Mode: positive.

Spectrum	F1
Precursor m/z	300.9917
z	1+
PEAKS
m=51.0232 h=5 [C4H3+]
m=65.0387 h=10
m=68.9794 h=27 [C3HS+]
m=81.9872 h=9
m=94.9949 h=5 [C5H3S+]
m=108.0027 h=14 [C6H4S+•]
m=122.0057 h=6 [C6H4NS+]
m=165.9778 h=94 [C7H4NS2+]
m=166.9857 h=8
m=300.9920 h=100 [precursor]
//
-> Likely formula C14H8N2S3 ([M+H]+, ion C14H9N2S3+). Observed at 832 s.
Ranked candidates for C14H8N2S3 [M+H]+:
  2-(1,3-benzothiazol-2-ylsulfanyl)-1,3-benzothiazole, c1ccc2sc(Sc3nc4ccccc4s3)nc2c1 0.31
  2-(4-isothiocyanatophenyl)sulfanyl-1,3-benzothiazole, S=C=Nc1ccc(Sc2nc3ccccc3s2)cc1 0.06
  1-isothiocyanato-4-(4-isothiocyanatophenyl)sulfanylbenzene, S=C=Nc1ccc(Sc2ccc(N=C=S)cc2)cc1 0.03
  not listed 0.60

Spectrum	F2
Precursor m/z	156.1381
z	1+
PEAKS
m=53.0026 h=8 [C3HO+]
m=55.0545 h=10 [C4H7+]
m=55.9347 h=7
m=57.0702 h=100 [C4H9+]
m=57.9351 h=5
m=69.0699 h=4 [C5H9+]
m=72.9372 h=13
m=113.9640 h=8
m=114.0912 h=24 [C6H12NO+]
m=115.9637 h=5
//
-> Likely formula C9H17NO ([M+H]+, ion C9H18NO+). Observed at 872 s.

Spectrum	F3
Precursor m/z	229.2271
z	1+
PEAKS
m=55.0545 h=5 [C4H7+]
m=56.9651 h=14
m=57.0702 h=65 [C4H9+]
m=67.0545 h=5 [C5H7+]
m=74.0965 h=14 [C4H12N+]
m=95.0491 h=15 [C6H7O+]
m=130.1590 h=100 [C8H20N+]
m=156.1380 h=13 [C9H18NO+]
m=172.0431 h=5
m=229.2268 h=46 [precursor]
//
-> Likely formula C13H28N2O ([M+H]+, ion C13H29N2O+). Observed at 716 s.
Ranked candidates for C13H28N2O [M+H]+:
  1,1,3-tributylurea, CCCCNC(=O)N(CCCC)CCCC 0.18
  not listed 0.82

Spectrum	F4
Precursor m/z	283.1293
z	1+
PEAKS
m=57.0702 h=64 [C4H9+]
m=59.9905 h=25 [CH2NS+]
m=116.0527 h=22 [C5H10NS+]
m=172.1154 h=100 [C9H18NS+]
m=173.1189 h=10
m=283.1292 h=19 [precursor]
//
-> Likely formula C14H22N2S2 ([M+H]+, ion C14H23N2S2+). Observed at 791 s.
Ranked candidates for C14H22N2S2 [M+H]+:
  CCCCN(CCCC)C(=S)Sc1ccccn1 (in silico) 0.14
  CC(C)CN(CC(C)C)C(=S)Sc1ccccn1 (in silico) 0.05
  not listed 0.81

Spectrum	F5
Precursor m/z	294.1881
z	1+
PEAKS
m=56.0498 h=5 [C3H6N+]
m=57.0702 h=57 [C4H9+]
m=71.9903 h=19 [C2H2NS+]
m=72.0444 h=84 [C3H6NO+]
m=72.9981 h=59
m=88.0215 h=90 [C3H6NS+]
m=182.0635 h=27 [C9H12NOS+]
m=294.1888 h=100 [precursor]
//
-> Likely formula C17H27NOS ([M+H]+, ion C17H28NOS+). Class: Benzene and substituted derivatives. Observed at 867 s.
Ranked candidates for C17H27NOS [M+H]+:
  CN(C)C(=S)Oc1ccc(C(C)(C)CC(C)(C)C)cc1 (in silico) 0.05
  CN(C)C(=S)Oc1ccc(C(C)(C)C)cc1C(C)(C)C (in silico) 0.04
  O-(3,5-ditert-butylphenyl) N,N-dimethylcarbamothioate, CN(C)C(=S)Oc1cc(C(C)(C)C)cc(C(C)(C)C)c1 0.03
  not listed 0.88

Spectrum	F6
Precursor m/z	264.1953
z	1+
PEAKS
m=65.0387 h=75 [C5H5+]
m=66.0419 h=5
m=92.0492 h=14 [C6H6N+]
m=120.0442 h=16 [C7H6NO+]
m=137.0470 h=100 [C7H7NO2+•]
m=138.0506 h=7
m=152.0704 h=50 [C8H10NO2+]
m=264.1955 h=82 [precursor]
//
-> The ion is C16H26NO2+. Observed at 843 s.

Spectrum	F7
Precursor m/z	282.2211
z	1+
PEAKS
m=55.0546 h=11 [C4H7+]
m=57.0702 h=13 [C4H9+]
m=69.0699 h=13 [C5H9+]
m=83.0854 h=9 [C6H11+]
m=91.0542 h=10 [C7H7+]
m=95.0492 h=11
m=134.0964 h=63 [C9H12N+]
m=211.1354 h=10 [C15H17N+•]
m=241.0972 h=11
m=282.2215 h=100 [precursor]
//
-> The ion is C20H28N+. Observed at 924 s.
Ranked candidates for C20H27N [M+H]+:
  DBDPA, CC(C)(C)c1ccc(Nc2ccc(C(C)(C)C)cc2)cc1 0.09
  N-phenyl-4-(2,4,4-trimethylpentan-2-yl)aniline, CC(C)(C)CC(C)(C)c1ccc(Nc2ccccc2)cc1 0.05
  not listed 0.86

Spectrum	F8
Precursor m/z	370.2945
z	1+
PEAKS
m=57.0702 h=13 [C4H9+]
m=60.0810 h=21 [C3H10N+]
m=85.0284 h=100 [C4H5O2+]
m=86.0965 h=17 [C5H12N+]
m=98.9840 h=21
m=124.9999 h=12
m=184.0734 h=67 [C9H12O4+•]
m=236.2373 h=20 [C16H30N+]
m=264.2681 h=21 [C18H34N+]
m=370.2952 h=60 [precursor]
//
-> Fragments are those of a acylcarnitine. Mass fits CAR 14:1, C21H39NO4, as [M+H]+. Observed at 746 s.

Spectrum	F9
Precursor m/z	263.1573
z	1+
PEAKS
m=53.0025 h=4
m=57.0701 h=11 [C4H9+]
m=65.0387 h=11 [C5H5+]
m=68.9795 h=2 [C3HS+]
m=151.0324 h=49 [C7H7N2S+]
m=152.0359 h=2
m=207.0949 h=22 [C11H15N2S+]
m=208.0977 h=3
m=263.1576 h=100 [precursor]
//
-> Likely formula C15H22N2S ([M+H]+, ion C15H23N2S+). Observed at 809 s.
Ranked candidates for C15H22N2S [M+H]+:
  N,N-dibutyl-1,3-benzothiazol-2-amine, CCCCN(CCCC)c1nc2ccccc2s1 0.20
  N,N-bis(2-methylpropyl)-1,3-benzothiazol-2-amine, CC(C)CN(CC(C)C)c1nc2ccccc2s1 0.05
  not listed 0.75

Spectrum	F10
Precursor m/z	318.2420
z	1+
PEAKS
m=55.0545 h=7 [C4H7+]
m=57.0701 h=8 [C4H9+]
m=65.0388 h=3 [C5H5+]
m=91.0541 h=3 [C7H7+]
m=95.0492 h=4 [C6H7O+]
m=140.0706 h=4 [C7H10NO2+]
m=166.0865 h=6 [C9H12NO2+]
m=204.1018 h=11 [C12H14NO2+]
m=247.1570 h=9 [C15H21NO2+•]
m=318.2426 h=100 [precursor]
//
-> The ion is C20H32NO2+. Observed at 890 s.
Ranked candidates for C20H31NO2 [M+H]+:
  CCCc1c(CC=C(C)CC=CC(C)(C)C)[nH]c(=O)c(C)c1O 0.10
  not listed 0.90

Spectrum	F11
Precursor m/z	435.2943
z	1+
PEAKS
m=55.0546 h=38 [C4H7+]
m=57.0702 h=31 [C4H9+]
m=89.0596 h=100 [C4H9O2+]
m=107.0702 h=25 [C4H11O3+]
m=145.1223 h=72 [C8H17O2+]
m=155.0702 h=81 [C8H11O3+]
m=163.1328 h=73 [C8H19O3+]
m=217.1072 h=30 [C10H17O5+]
m=273.1700 h=23 [C14H25O5+]
m=317.1958 h=59 [C16H29O6+]
//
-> Putatively Bis[2-(2-butoxyethoxy)ethyl] hexandioate (C22H42O8, [M+H]+): CCCCOCCOCCOC(=O)CCCCC(=O)OCCOCCOCCCC. Observed at 748 s.

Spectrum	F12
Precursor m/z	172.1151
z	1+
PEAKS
m=53.0025 h=9
m=55.0546 h=13 [C4H7+]
m=57.0701 h=100 [C4H9+]
m=59.9905 h=34 [CH2NS+]
m=72.0444 h=24
m=89.0708 h=13
m=116.0527 h=22 [C5H10NS+]
//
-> Likely formula C9H17NS ([M+H]+, ion C9H18NS+). Observed at 882 s.
Ranked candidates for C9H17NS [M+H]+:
  CC(C)CCCCCN=C=S (in silico) 0.15
  1-isothiocyanato-2,4,4-trimethylpentane, CC(CN=C=S)CC(C)(C)C 0.09
  2-isothiocyanato-2,4,4-trimethylpentane, CC(C)(C)CC(C)(C)N=C=S 0.07
  not listed 0.69

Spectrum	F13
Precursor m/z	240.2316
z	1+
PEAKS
m=55.0186 h=5 [C3H3O+]
m=55.0546 h=8 [C4H7+]
m=57.0703 h=12 [C4H9+]
m=69.0700 h=13 [C5H9+]
m=71.0858 h=5 [C5H11+]
m=81.0701 h=7 [C6H9+]
m=86.0965 h=57 [C5H12N+]
m=91.9241 h=10
m=198.1860 h=11 [C12H24NO+]
m=240.2318 h=100 [precursor]
//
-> The ion is C15H30NO+. Observed at 855 s.

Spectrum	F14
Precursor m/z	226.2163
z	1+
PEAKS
m=55.0545 h=39 [C4H7+]
m=57.0702 h=20 [C4H9+]
m=74.0601 h=8 [C3H8NO+]
m=83.0854 h=16 [C6H11+]
m=88.0756 h=24 [C4H10NO+]
m=90.9766 h=8
m=91.0542 h=10 [C7H7+]
m=102.0915 h=9 [C5H12NO+]
m=144.1382 h=59 [C8H18NO+]
m=226.2166 h=100 [precursor]
//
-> Likely formula C14H27NO ([M+H]+, ion C14H28NO+). Observed at 730 s.
Ranked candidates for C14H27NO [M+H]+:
  N-cyclohexyloctanamide, CCCCCCCC(=O)NC1CCCCC1 0.48
  not listed 0.52

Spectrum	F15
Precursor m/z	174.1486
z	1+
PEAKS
m=53.0026 h=4 [C3HO+]
m=57.0702 h=27 [C4H9+]
m=58.0653 h=3 [C3H8N+]
m=62.0239 h=34 [CH4NO2+]
m=91.0228 h=3
m=118.0860 h=30 [C5H12NO2+]
m=174.1489 h=100 [precursor]
//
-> Likely formula C9H19NO2 ([M+H]+, ion C9H20NO2+). Observed at 802 s.

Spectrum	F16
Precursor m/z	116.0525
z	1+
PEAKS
m=53.0025 h=21
m=55.0545 h=15 [C4H7+]
m=56.0578 h=18
m=57.0702 h=100 [C4H9+]
m=59.9905 h=38 [CH2NS+]
m=60.0447 h=8
m=70.0652 h=16 [C4H8N+]
m=70.0732 h=22
m=80.0576 h=29
m=97.0842 h=19
//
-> The ion is C5H10NS+. Possibly formed in the source. Observed at 884 s.

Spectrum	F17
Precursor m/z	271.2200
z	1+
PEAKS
m=55.0545 h=12 [C4H7+]
m=57.0702 h=28 [C4H9+]
m=59.9905 h=9 [CH2NS+]
m=74.0964 h=11 [C4H12N+]
m=83.0855 h=19 [C6H11+]
m=130.1591 h=100 [C8H20N+]
m=172.1153 h=14 [C9H18NS+]
m=271.2204 h=38 [precursor]
//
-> Likely formula C15H30N2S ([M+H]+, ion C15H31N2S+). Observed at 808 s.
Ranked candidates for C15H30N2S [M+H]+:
  1,1-dibutyl-3-cyclohexylthiourea, CCCCN(CCCC)C(=S)NC1CCCCC1 0.36
  3-cyclohexyl-1,1-bis(2-methylpropyl)thiourea, CC(C)CN(CC(C)C)C(=S)NC1CCCCC1 0.15
  not listed 0.49

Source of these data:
Organism: Homo sapiens
MS platform: Q Exactive
This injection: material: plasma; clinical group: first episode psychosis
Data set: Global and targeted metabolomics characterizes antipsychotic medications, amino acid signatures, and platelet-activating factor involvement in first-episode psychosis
